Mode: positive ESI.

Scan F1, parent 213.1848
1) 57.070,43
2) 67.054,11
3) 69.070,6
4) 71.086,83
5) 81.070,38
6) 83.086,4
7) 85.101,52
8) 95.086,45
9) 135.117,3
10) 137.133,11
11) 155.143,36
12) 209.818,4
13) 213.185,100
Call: The ion is C13H25O2+. May be an in-source fragment. (p = 1.00). RT = 1350 s.
Assigned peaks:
57.070 C4H9+
67.054 C5H7+
69.070 C5H9+
71.086 C5H11+
81.070 C6H9+
83.086 C6H11+
85.101 C6H13+
95.086 C7H11+
137.133 C10H17+ loss of C3H8O2
155.143 C10H19O+ loss of C3H6O
213.185 C13H25O2+ precursor

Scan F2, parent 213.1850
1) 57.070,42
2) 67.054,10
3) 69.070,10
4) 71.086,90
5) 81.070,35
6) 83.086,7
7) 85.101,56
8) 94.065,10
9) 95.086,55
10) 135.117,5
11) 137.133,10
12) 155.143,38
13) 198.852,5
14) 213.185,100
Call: The ion is C13H25O2+. (p = 1.00). RT = 1416 s.
Assigned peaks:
57.070 C4H9+
67.054 C5H7+
69.070 C5H9+
71.086 C5H11+
81.070 C6H9+
83.086 C6H11+
85.101 C6H13+
95.086 C7H11+
135.117 C10H15+ loss of C3H10O2
137.133 C10H17+ loss of C3H8O2
155.143 C10H19O+ loss of C3H6O
213.185 C13H25O2+ precursor

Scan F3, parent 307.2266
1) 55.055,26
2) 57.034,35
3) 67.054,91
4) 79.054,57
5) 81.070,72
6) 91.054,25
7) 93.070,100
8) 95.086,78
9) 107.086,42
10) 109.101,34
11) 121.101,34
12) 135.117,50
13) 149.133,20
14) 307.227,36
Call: The ion is C19H31O3+. (p = 1.00). RT = 1378 s.
Assigned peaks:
55.055 C4H7+
57.034 C3H5O+
67.054 C5H7+
79.054 C6H7+
81.070 C6H9+
91.054 C7H7+
93.070 C7H9+
95.086 C7H11+
107.086 C8H11+
109.101 C8H13+
121.101 C9H13+
135.117 C10H15+
149.133 C11H17+
307.227 C19H31O3+ precursor

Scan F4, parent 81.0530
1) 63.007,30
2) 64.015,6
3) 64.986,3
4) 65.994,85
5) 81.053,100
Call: No annotation. RT = 1427 s

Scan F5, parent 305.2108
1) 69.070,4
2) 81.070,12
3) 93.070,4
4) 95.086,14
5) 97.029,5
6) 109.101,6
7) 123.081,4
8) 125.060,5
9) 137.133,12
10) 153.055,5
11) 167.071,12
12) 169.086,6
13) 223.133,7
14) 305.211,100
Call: The ion is C19H29O3+. (p = 0.98). RT = 1206 s.
Assigned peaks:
69.070 C5H9+
81.070 C6H9+
93.070 C7H9+
95.086 C7H11+
97.029 C5H5O2+
109.101 C8H13+
123.081 C8H11O+
125.060 C7H9O2+
137.133 C10H17+
153.055 C8H9O3+
167.071 C9H11O3+
169.086 C9H13O3+
223.133 C13H19O3+ loss of C6H10
305.211 C19H29O3+ precursor

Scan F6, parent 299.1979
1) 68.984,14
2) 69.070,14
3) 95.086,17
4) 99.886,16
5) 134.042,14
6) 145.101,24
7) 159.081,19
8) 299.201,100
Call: The ion is C18H28NaO2+. Another ion of the same compound would help confirm this. (p = 0.98). RT = 1240 s.
Assigned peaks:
69.070 C5H9+
95.086 C7H11+
145.101 C11H13+
159.081 C11H11O+
299.201 C18H28NaO2+ precursor

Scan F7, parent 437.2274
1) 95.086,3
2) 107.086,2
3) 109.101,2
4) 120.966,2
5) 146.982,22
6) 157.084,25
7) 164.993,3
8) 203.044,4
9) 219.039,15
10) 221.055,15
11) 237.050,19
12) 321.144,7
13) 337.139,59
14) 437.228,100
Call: Likely formula C18H39O8P ([M+Na]+, ion C18H39NaO8P+). (p = 0.95). RT = 1075 s.
Assigned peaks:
95.086 C7H11+
109.101 C8H13+
146.982 C2H5NaO4P+
157.084 C6H14NaO3+
164.993 C2H7NaO5P+
203.044 C6H13NaO4P+
219.039 C6H13NaO5P+
221.055 C6H15NaO5P+
237.050 C6H15NaO6P+
321.144 C12H27NaO6P+
337.139 C12H27NaO7P+
437.228 C18H39NaO8P+ precursor
Possible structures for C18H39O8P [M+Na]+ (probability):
bis(2-butoxyethyl) 2-(4-hydroxybutoxy)ethyl phosphate, CCCCOCCOP(=O)(OCCOCCCC)OCCOCCCCO (36%)
bis(2-butoxyethyl) 2-(3-hydroxybutoxy)ethyl phosphate, CCCCOCCOP(=O)(OCCOCCCC)OCCOCCC(C)O (25%)
bis(2-butoxyethyl) 2-(2-hydroxybutoxy)ethyl phosphate, CCCCOCCOP(=O)(OCCOCCCC)OCCOCC(O)CC (in silico) (4%)
other (35%)

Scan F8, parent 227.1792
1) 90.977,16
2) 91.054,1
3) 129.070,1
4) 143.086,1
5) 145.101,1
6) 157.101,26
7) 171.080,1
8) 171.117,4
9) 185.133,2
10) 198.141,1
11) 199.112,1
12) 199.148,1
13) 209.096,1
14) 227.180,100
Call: The ion is C17H23+. (p = 0.98). RT = 1176 s.
Assigned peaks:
157.101 C12H13+ loss of C5H10
171.117 C13H15+ loss of C4H8
185.133 C14H17+ loss of C3H6
227.180 C17H23+ precursor

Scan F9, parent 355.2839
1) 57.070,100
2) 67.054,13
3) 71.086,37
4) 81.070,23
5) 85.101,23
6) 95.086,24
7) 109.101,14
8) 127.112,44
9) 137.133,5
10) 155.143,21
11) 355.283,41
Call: The ion is C21H39O4+. May be an in-source fragment. (p = 0.98). RT = 1471 s.
Assigned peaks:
57.070 C4H9+
67.054 C5H7+
71.086 C5H11+
81.070 C6H9+
85.101 C6H13+
95.086 C7H11+
109.101 C8H13+
127.112 C8H15O+
137.133 C10H17+
155.143 C10H19O+
355.283 C21H39O4+ precursor

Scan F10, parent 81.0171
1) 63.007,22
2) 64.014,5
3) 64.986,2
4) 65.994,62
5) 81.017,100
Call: Unknown. RT = 1179 s

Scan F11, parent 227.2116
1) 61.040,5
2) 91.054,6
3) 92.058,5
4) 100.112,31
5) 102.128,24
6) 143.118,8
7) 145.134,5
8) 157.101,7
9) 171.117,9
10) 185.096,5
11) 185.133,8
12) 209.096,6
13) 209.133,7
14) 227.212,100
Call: Likely formula C13H26N2O ([M+H]+, ion C13H27N2O+). (p = 0.93). RT = 1069 s.
Assigned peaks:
91.054 C7H7+
100.112 C6H14N+
102.128 C6H16N+
143.118 C7H15N2O+ loss of C6H12
145.134 C7H17N2O+ loss of C6H10
227.212 C13H27N2O+ precursor
Possible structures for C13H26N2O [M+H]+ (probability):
1-cyclohexyl-3-(3-methylpentan-2-yl)urea, CCC(C)C(C)NC(=O)NC1CCCCC1 (8%)
1-cyclohexyl-3-(3,3-dimethylbutan-2-yl)urea, CC(NC(=O)NC1CCCCC1)C(C)(C)C (6%)
other (86%)

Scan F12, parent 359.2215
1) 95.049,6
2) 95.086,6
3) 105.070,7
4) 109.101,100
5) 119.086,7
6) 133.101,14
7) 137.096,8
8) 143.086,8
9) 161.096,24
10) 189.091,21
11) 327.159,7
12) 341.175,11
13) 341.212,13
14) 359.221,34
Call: The ion is C22H31O4+. (p = 1.00). RT = 1022 s.
Assigned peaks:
95.049 C6H7O+
95.086 C7H11+
105.070 C8H9+
109.101 C8H13+
119.086 C9H11+
133.101 C10H13+
137.096 C9H13O+
143.086 C11H11+
161.096 C11H13O+
189.091 C12H13O2+
341.212 C22H29O3+ loss of H2O
359.221 C22H31O4+ precursor

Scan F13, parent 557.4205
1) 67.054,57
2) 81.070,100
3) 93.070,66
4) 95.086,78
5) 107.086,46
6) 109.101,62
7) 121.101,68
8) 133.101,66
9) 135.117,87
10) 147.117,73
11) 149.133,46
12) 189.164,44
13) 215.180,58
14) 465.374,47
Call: The ion is C35H57O5+. (p = 0.98). RT = 1377 s.
Assigned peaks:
67.054 C5H7+
81.070 C6H9+
93.070 C7H9+
95.086 C7H11+
107.086 C8H11+
109.101 C8H13+
121.101 C9H13+
133.101 C10H13+
135.117 C10H15+
147.117 C11H15+
149.133 C11H17+
189.164 C14H21+
215.180 C16H23+
465.374 C32H49O2+ loss of C3H8O3

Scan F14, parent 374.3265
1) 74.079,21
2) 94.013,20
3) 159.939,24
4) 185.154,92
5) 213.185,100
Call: The ion is C21H44NO4+. (p = 0.98). RT = 1349 s.
Assigned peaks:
185.154 C11H21O2+
213.185 C13H25O2+

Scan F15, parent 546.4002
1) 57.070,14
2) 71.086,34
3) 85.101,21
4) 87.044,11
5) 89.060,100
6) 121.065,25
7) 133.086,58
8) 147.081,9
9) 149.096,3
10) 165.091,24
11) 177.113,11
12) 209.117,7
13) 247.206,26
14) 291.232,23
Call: Likely formula C29H52O8 ([M+NH4]+, ion C29H56NO8+). (p = 0.98). RT = 1219 s.
Assigned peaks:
57.070 C4H9+
71.086 C5H11+
85.101 C6H13+
87.044 C4H7O2+
121.065 C8H9O+
147.081 C10H11O+
165.091 C10H13O2+
209.117 C12H17O3+
247.206 C17H27O+
291.232 C19H31O2+
Possible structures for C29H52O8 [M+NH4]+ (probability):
CCCCCCCCCc1ccc(OCCOCCOCCOCCOCCOCCOCCO)cc1 (49%)
CCCCCCC(C)(C)c1ccc(OCCOCCOCCOCCOCCOCCOCCO)cc1 (6%)
CCC(C)CCC(CC)c1ccc(OCCOCCOCCOCCOCCOCCOCCO)cc1 (5%)
CC(C)CCCCCCc1ccc(OCCOCCOCCOCCOCCOCCOCCO)cc1 (3%)
other (37%)

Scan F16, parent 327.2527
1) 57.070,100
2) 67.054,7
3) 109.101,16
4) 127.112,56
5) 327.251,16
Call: The ion is C19H35O4+. May be an in-source fragment. (p = 0.99). RT = 1397 s.
Assigned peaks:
57.070 C4H9+
67.054 C5H7+
109.101 C8H13+
127.112 C8H15O+
327.251 C19H35O4+ precursor

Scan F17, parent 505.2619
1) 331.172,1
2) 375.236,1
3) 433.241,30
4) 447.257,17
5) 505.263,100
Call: Likely formula C22H42O11 ([M+Na]+, ion C22H42NaO11+). (p = 0.98). RT = 983 s.
Assigned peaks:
433.241 C19H38NaO9+ loss of C3H4O2
447.257 C20H40NaO9+ loss of C2H2O2
505.263 C22H42NaO11+ precursor
Possible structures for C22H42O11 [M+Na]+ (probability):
C=CCOCCOCCOCCOCCOCCOCCOCCOCCOCCC(=O)O (42%)
CCCCCC(=O)OCCOCCOCCOCCOCCOCCOCCOCC(=O)O (17%)
O=C(O)CCOCCOCCOCCOCCOCCOCCOCCOC1CCCCO1 (8%)
other (33%)

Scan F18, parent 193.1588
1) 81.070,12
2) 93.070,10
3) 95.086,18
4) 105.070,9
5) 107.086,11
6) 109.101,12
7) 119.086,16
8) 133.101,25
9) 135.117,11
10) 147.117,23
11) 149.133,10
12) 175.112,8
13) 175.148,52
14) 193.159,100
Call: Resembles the [M+H-2H2O]+ spectrum of 12-Hydroxy lauric acid (O=C(O)CCCCCCCCCCCO, m/z 181.1587); the precursor differs by +C. That gives C13H21O+. Treat the relationship as a lead only. RT = 1021 s.
Assigned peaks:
81.070 C6H9+
93.070 C7H9+
95.086 C7H11+ loss of C6H10O
105.070 C8H9+ loss of C5H12O
107.086 C8H11+ loss of C5H10O
109.101 C8H13+ loss of C5H8O
119.086 C9H11+ loss of C4H10O
133.101 C10H13+ loss of C3H8O
135.117 C10H15+ loss of C3H6O
147.117 C11H15+ loss of C2H6O
149.133 C11H17+ loss of C2H4O
175.148 C13H19+ loss of H2O
193.159 C13H21O+ precursor

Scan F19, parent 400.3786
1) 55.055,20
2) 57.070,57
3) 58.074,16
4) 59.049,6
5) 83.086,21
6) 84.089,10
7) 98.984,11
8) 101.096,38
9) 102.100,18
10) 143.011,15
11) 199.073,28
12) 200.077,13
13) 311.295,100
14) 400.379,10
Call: The ion is C24H50NO3+. (p = 0.98). RT = 1160 s.
Assigned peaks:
55.055 C4H7+
57.070 C4H9+
59.049 C3H7O+
83.086 C6H11+
101.096 C6H13O+
311.295 C20H39O2+ loss of C4H11NO
400.379 C24H50NO3+ precursor
Possible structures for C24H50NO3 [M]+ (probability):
2-hydroxyethyl-dimethyl-(2-octadecanoyloxyethyl)azanium, CCCCCCCCCCCCCCCCCC(=O)OCC[N+](C)(C)CCO (18%)
other (82%)

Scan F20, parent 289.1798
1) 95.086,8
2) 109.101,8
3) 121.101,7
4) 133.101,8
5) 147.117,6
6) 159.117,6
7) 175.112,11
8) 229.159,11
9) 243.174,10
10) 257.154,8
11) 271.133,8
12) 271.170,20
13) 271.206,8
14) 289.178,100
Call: Not annotated. RT = 1078 s

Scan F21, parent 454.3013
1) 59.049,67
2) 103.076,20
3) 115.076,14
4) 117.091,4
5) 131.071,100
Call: Tentative composition C21H44NO9+. (p = 0.64). RT = 998 s.
Assigned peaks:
59.049 C3H7O+
103.076 C5H11O2+
115.076 C6H11O2+
131.071 C6H11O3+

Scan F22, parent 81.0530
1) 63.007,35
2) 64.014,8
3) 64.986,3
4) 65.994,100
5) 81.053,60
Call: No annotation. RT = 1304 s

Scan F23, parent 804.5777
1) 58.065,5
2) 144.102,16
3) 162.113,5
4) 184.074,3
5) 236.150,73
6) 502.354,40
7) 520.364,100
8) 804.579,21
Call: Fragments are those of a DGTS or DGTA betaine lipid. Mass fits DGTS 40:10, C50H77NO7, as [M+H]+. Only the total of carbons and double bonds is known. RT = 1464 s.
Assigned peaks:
58.065 C3H8N+
144.102 C7H14NO2+
162.113 C7H16NO3+
236.150 C10H22NO5+
502.354 C30H48NO5+
520.364 C30H50NO6+
804.579 C50H78NO7+ precursor

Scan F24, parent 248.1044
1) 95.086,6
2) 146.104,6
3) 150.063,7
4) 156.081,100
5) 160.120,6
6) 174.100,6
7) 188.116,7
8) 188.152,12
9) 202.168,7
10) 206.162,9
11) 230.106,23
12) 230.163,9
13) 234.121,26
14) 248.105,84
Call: Likely formula C15H15NO ([M+Na]+, ion C15H15NNaO+). Another ion of the same compound would help confirm this. (p = 0.92). RT = 1036 s.
Assigned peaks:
95.086 C7H11+
156.081 C11H10N+ loss of C4H5NaO
248.105 C15H15NNaO+ precursor

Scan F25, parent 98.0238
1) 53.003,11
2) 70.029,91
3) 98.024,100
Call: The ion is C4H4NO2+. (p = 1.00). RT = 1113 s.
Assigned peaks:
53.003 C3HO+ loss of CH3NO
70.029 C3H4NO+ loss of CO
98.024 C4H4NO2+ precursor

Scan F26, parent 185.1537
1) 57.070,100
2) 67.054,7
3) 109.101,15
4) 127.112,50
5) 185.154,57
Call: The ion is C11H21O2+. May be an in-source fragment. (p = 1.00). RT = 1349 s.
Assigned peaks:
57.070 C4H9+
67.054 C5H7+
109.101 C8H13+ loss of C3H8O2
127.112 C8H15O+ loss of C3H6O
185.154 C11H21O2+ precursor

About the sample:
MS platform: Q Exactive HF
Setting: river, Luxembourg monitoring
Method: LC-HRMS Q Exactive HF, positive mode
Extract: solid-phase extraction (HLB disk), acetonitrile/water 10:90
Material: river surface water
Dataset: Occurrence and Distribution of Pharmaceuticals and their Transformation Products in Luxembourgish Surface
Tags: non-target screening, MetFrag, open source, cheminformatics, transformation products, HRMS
